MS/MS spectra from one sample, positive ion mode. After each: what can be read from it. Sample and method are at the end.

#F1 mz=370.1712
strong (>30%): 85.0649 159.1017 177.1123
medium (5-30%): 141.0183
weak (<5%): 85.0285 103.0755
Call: C14H28NO10+; most likely C14H24O10 as [M+NH4]+. No structure assigned. Confidence 0.99. tR 2.0 min.
Peak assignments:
  85.0649: C5H9O+
  103.0755: C5H11O2+
  141.0183: C6H5O4+
  159.1017: C8H15O3+
  177.1123: C8H17O4+ loss of C6H11NO6

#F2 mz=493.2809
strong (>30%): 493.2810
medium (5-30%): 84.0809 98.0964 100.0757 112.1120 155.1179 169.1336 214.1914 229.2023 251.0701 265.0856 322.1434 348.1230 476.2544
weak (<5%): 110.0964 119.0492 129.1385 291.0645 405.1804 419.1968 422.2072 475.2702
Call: The ion is C28H37N4O4+. May be an in-source fragment. Confidence 1.00. tR 2.0 min.
Peak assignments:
  84.0809: C5H10N+
  98.0964: C6H12N+
  100.0757: C5H10NO+
  110.0964: C7H12N+
  112.1120: C7H14N+
  119.0492: C8H7O+
  129.1385: C7H17N2+
  155.1179: C8H15N2O+
  169.1336: C9H17N2O+
  214.1914: C11H24N3O+
  229.2023: C11H25N4O+
  251.0701: C16H11O3+
  265.0856: C17H13O3+
  291.0645: C18H11O4+
  322.1434: C20H20NO3+ loss of C8H17N3O
  348.1230: C21H18NO4+ loss of C7H19N3
  405.1804: C24H25N2O4+ loss of C4H12N2
  419.1968: C25H27N2O4+ loss of C3H10N2
  422.2072: C24H28N3O4+ loss of C4H9N
  475.2702: C28H35N4O3+ loss of H2O
  476.2544: C28H34N3O4+ loss of NH3
  493.2810: precursor

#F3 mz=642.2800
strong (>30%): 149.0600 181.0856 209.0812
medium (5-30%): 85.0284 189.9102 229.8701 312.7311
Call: C30H44NO14+; most likely C30H40O14 as [M+NH4]+. No structure assigned. Confidence 0.95. tR 2.3 min.
Peak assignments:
  85.0284: C4H5O2+
  149.0600: C9H9O2+
  181.0856: C10H13O3+
  209.0812: C11H13O4+

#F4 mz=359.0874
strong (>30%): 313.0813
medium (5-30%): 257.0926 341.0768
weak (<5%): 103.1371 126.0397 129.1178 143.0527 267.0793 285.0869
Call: Ion formula probably C17H15N2O7+. Confidence 0.70. tR 2.4 min.
Peak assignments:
  257.0926: C14H13N2O3+ loss of C3H2O4
  285.0869: C15H13N2O4+ loss of C2H2O3
  313.0813: C16H13N2O5+ loss of CH2O2
  341.0768: C17H13N2O6+ loss of H2O

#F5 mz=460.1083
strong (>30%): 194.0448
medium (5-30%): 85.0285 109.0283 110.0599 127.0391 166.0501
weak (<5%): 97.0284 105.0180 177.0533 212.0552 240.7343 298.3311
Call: The ion is C18H22NO13+. Confidence 1.00. tR 2.4 min.
Peak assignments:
  85.0285: C4H5O2+
  97.0284: C5H5O2+
  109.0283: C6H5O2+
  110.0599: C6H8NO+
  127.0391: C6H7O3+
  166.0501: C8H8NO3+
  194.0448: C9H8NO4+

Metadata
Sample origin: Zea mays
Instrument: Q-Exactive
Preparation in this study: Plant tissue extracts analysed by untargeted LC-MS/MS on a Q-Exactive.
Run details: material: root; treatment: uninoculated control; time: time point T3
Dataset: Corn Time Laps II
